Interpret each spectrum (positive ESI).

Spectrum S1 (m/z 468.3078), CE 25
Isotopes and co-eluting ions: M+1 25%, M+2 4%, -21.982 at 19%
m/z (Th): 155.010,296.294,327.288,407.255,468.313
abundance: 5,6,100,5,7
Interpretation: Level 3: LPE 17:0 | C22H46NO7P | [M+H]+. RT 147 s.
Fragment ions: 155.010 C3H8O5P+; 296.294 C19H38NO+; 407.255 C20H40O6P+ (C2H7NO lost); 468.313 C22H47NO7P+ (precursor)

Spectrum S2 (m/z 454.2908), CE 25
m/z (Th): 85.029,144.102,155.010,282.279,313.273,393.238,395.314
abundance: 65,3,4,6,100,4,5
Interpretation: LPE 16:0, C21H44NO7P, [M+H]+; lysophosphatidylethanolamine by its class-specific fragments. RT 165 s.
Fragment ions: 85.029 C4H5O2+; 282.279 C18H36NO+

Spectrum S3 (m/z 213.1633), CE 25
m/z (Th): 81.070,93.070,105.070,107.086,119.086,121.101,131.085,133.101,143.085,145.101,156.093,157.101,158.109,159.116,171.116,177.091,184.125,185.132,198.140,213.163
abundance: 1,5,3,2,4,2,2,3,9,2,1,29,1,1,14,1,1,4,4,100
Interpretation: Ion formula C16H21+; adduct and structure open. Confidence 1.00. RT 166 s.
Fragment ions: 81.070 C6H9+; 93.070 C7H9+; 105.070 C8H9+; 107.086 C8H11+; 119.086 C9H11+ (C7H10 lost); 121.101 C9H13+ (C7H8 lost); 131.085 C10H11+ (C6H10 lost); 133.101 C10H13+ (C6H8 lost); 143.085 C11H11+ (C5H10 lost); 145.101 C11H13+ (C5H8 lost); 157.101 C12H13+ (C4H8 lost); 171.116 C13H15+ (C3H6 lost); 185.132 C14H17+ (C2H4 lost); 198.140 C15H18+•; 213.163 C16H21+ (precursor)

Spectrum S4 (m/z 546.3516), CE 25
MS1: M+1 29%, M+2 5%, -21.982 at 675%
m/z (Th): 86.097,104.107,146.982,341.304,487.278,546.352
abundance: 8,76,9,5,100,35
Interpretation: [M+Na]+ of LPC 18:0, C26H54NO7P; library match, given at the level the spectrum supports. Belongs to lysophosphatidylcholine. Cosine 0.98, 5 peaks. RT 167 s.
Fragment ions: 104.107 C5H14NO+; 146.982 C2H5NaO4P+; 341.304 C21H41O3+; 487.278 C23H45NaO7P+ (C3H9N lost); 546.352 C26H54NNaO7P+ (precursor)

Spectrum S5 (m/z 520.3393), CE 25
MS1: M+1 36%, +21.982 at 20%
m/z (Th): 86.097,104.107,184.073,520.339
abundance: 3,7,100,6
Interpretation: [M+H]+ of LPC 18:2, C26H50NO7P (rule-based lipid annotation). RT 167 s.
Fragment ions: 104.107 C5H14NO+; 184.073 C5H15NO4P+; 520.339 C26H51NO7P+ (precursor)

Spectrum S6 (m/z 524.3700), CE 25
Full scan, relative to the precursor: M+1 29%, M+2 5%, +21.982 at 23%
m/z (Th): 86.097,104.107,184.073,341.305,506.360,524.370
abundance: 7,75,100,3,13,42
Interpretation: Lipid: LPC 18:0 (C26H54NO7P, [M+H]+). RT 168 s.
Fragment ions: 86.097 C5H12N+; 104.107 C5H14NO+; 184.073 C5H15NO4P+; 506.360 C26H53NO6P+ (H2O lost); 524.370 C26H55NO7P+ (precursor)

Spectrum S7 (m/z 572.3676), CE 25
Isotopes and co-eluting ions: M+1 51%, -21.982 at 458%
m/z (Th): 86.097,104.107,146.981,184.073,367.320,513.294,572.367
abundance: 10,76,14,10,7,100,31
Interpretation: C28H56NNaO7P+; most likely C28H56NO7P as [M+Na]+. No structure assigned. Class: Glycerophospholipids. Confidence 0.97. RT 170 s.
Fragment ions: 86.097 C5H12N+; 104.107 C5H14NO+; 146.981 C2H5NaO4P+; 513.294 C25H47NaO7P+ (C3H9N lost); 572.367 C28H56NNaO7P+ (precursor)

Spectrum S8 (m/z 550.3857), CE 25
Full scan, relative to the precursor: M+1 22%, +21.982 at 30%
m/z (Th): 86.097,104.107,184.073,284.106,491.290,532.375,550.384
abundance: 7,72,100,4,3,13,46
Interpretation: Fragments are those of a lysophosphatidylcholine. Mass fits LPC 20:1, C28H56NO7P, as [M+H]+. RT 171 s.
Fragment ions: 86.097 C5H12N+; 104.107 C5H14NO+; 184.073 C5H15NO4P+; 532.375 C28H55NO6P+ (H2O lost); 550.384 C28H57NO7P+ (precursor)

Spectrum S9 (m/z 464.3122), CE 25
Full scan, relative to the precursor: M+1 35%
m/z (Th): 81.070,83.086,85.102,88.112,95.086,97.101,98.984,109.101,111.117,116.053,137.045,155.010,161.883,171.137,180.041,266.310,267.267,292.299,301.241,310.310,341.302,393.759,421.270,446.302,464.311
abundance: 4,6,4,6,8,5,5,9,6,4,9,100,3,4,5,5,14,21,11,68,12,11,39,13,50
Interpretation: Ion formula C23H47NO6P+; adduct and structure open. Class: Glycerophospholipids. Confidence 0.99. RT 171 s.
Fragment ions: 83.086 C6H11+; 85.102 C6H13+; 88.112 C5H14N+; 95.086 C7H11+; 97.101 C7H13+; 98.984 H4O4P+; 109.101 C8H13+; 111.117 C8H15+; 155.010 C3H8O5P+; 292.299 C20H38N+; 301.241 C20H31NO+•; 310.310 C20H40NO+; 421.270 C21H42O6P+ (C2H5N lost); 446.302 C23H45NO5P+ (H2O lost); 464.311 C23H47NO6P+ (precursor)

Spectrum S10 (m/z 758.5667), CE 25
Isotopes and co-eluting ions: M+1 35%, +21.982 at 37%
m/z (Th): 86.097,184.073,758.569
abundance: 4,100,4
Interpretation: [M+H]+ of PC 34:2, C42H80NO8P. Confidence 0.99. RT 171 s.
Fragment ions: 86.097 C5H12N+; 184.073 C5H15NO4P+; 758.569 C42H81NO8P+ (precursor)

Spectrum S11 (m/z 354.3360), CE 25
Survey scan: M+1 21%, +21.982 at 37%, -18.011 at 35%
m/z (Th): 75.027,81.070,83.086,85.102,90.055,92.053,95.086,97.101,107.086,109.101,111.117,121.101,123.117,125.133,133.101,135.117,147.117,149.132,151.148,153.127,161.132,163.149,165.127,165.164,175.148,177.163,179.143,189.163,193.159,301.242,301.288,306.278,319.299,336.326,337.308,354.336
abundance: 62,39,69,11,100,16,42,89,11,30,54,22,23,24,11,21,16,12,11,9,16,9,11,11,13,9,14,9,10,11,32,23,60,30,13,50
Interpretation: Ion formula C22H44NO2+; adduct and structure open. Confidence 0.99. RT 172 s.
Fragment ions: 81.070 C6H9+; 83.086 C6H11+; 85.102 C6H13+; 90.055 C3H8NO2+; 95.086 C7H11+; 97.101 C7H13+; 107.086 C8H11+; 109.101 C8H13+; 111.117 C8H15+; 121.101 C9H13+; 123.117 C9H15+; 125.133 C9H17+; 133.101 C10H13+; 135.117 C10H15+; 147.117 C11H15+; 149.132 C11H17+; 151.148 C11H19+; 153.127 C10H17O+; 161.132 C12H17+; 163.149 C12H19+; 165.127 C11H17O+; 165.164 C12H21+; 175.148 C13H19+; 177.163 C13H21+; 179.143 C12H19O+; 189.163 C14H21+; 193.159 C13H21O+; 306.278 C20H36NO+ (C2H8O lost); 319.299 C22H39O+ (H2O + NH3 lost); 336.326 C22H42NO+ (H2O lost); 354.336 C22H44NO2+ (precursor)

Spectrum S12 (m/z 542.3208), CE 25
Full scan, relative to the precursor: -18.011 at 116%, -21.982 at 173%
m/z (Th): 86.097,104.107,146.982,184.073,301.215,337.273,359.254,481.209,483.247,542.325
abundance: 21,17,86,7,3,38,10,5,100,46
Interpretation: C26H50NNaO7P+; most likely C26H50NO7P as [M+Na]+. No structure assigned. Class: Glycerophospholipids. Confidence 0.96. RT 173 s.
Fragment ions: 86.097 C5H12N+; 104.107 C5H14NO+; 146.982 C2H5NaO4P+; 337.273 C19H38NaO3+; 483.247 C23H41NaO7P+ (C3H9N lost); 542.325 C26H50NNaO7P+ (precursor)

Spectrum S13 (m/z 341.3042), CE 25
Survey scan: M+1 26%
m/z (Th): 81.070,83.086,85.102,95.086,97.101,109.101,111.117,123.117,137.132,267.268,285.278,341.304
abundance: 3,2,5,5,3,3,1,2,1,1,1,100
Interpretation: Ion formula C21H41O3+; adduct and structure open. Class: Glycerolipids. Confidence 1.00. RT 176 s.
Fragment ions: 81.070 C6H9+; 83.086 C6H11+; 85.102 C6H13+; 95.086 C7H11+; 97.101 C7H13+; 109.101 C8H13+; 111.117 C8H15+; 123.117 C9H15+; 137.132 C10H17+; 267.268 C18H35O+ (C3H6O2 lost); 285.278 C18H37O2+ (C3H4O lost); 341.304 C21H41O3+ (precursor)

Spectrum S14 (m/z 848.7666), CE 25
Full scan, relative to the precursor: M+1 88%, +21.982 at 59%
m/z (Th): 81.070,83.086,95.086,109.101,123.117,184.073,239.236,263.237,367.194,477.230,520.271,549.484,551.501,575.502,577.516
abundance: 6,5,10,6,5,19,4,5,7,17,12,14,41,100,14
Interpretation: triacylglycerol; TG 50:2; C53H98O6; [M+NH4]+. Only the total of carbons and double bonds is known. RT 178 s.
Fragment ions: 81.070 C6H9+; 83.086 C6H11+; 95.086 C7H11+; 109.101 C8H13+; 123.117 C9H15+; 263.237 C18H31O+; 575.502 C37H67O4+

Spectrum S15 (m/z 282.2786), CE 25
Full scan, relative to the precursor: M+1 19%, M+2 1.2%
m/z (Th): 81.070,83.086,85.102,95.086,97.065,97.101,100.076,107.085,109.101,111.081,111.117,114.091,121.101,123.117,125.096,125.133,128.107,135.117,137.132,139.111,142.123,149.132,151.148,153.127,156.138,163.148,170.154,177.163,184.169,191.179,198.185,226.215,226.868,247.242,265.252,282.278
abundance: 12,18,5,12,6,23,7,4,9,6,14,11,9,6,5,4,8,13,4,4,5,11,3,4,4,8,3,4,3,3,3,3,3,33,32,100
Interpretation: Lipid FA 18:1 amide (C18H35NO, [M+H]+), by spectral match. Class: fatty acid amide. RT 181 s.
Fragment ions: 81.070 C6H9+; 83.086 C6H11+; 85.102 C6H13+; 95.086 C7H11+; 97.065 C6H9O+; 97.101 C7H13+; 100.076 C5H10NO+; 107.085 C8H11+; 109.101 C8H13+; 111.081 C7H11O+; 111.117 C8H15+; 114.091 C6H12NO+; 121.101 C9H13+; 123.117 C9H15+; 125.096 C8H13O+; 125.133 C9H17+; 128.107 C7H14NO+; 135.117 C10H15+; 137.132 C10H17+; 139.111 C9H15O+; 142.123 C8H16NO+; 149.132 C11H17+; 151.148 C11H19+; 153.127 C10H17O+; 156.138 C9H18NO+; 170.154 C10H20NO+; 184.169 C11H22NO+ (C7H14 lost); 198.185 C12H24NO+ (C6H12 lost); 247.242 C18H31+ (H2O + NH3 lost); 265.252 C18H33O+ (NH3 lost); 282.278 C18H36NO+ (precursor)

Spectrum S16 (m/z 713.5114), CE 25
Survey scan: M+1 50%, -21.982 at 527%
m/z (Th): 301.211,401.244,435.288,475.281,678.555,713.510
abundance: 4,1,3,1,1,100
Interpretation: Unknown. RT 183 s.

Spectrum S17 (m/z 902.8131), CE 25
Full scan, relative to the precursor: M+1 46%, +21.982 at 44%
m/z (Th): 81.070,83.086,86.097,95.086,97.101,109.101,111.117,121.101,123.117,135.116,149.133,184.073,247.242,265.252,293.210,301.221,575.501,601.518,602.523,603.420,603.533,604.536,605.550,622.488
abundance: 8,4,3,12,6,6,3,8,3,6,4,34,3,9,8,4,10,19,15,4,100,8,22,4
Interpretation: Level 3: TG 54:3 | C57H104O6 | [M+NH4]+. Only the total of carbons and double bonds is known. RT 188 s.
Fragment ions: 81.070 C6H9+; 83.086 C6H11+; 95.086 C7H11+; 97.101 C7H13+; 109.101 C8H13+; 121.101 C9H13+; 135.116 C10H15+; 265.252 C18H33O+; 601.518 C39H69O4+; 605.550 C39H73O4+

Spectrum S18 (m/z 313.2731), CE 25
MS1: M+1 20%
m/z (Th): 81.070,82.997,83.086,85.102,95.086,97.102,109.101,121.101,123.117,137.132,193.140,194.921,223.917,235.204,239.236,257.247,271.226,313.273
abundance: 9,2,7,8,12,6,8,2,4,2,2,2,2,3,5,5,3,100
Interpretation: Ion formula C19H37O3+; adduct and structure open. Class: Glycerolipids. Confidence 1.00. RT 190 s.
Fragment ions: 81.070 C6H9+; 83.086 C6H11+; 85.102 C6H13+; 95.086 C7H11+; 97.102 C7H13+; 109.101 C8H13+; 121.101 C9H13+; 123.117 C9H15+; 257.247 C16H33O2+ (C3H4O lost); 313.273 C19H37O3+ (precursor)

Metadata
Species: Mus musculus
MS platform: Thermo Q Exactive Plus Orbitrap
Sample metadata: treatment: 24 h fasting then N-acetylcysteine; genotype: wild type; method: positive mode, reversed phase C18; material: liver; time: 3 h NAC; chromatography: Reversed phase; ACQUITY UPLC CSH C18 (100 x 2.1mm,1.7um)
Dataset: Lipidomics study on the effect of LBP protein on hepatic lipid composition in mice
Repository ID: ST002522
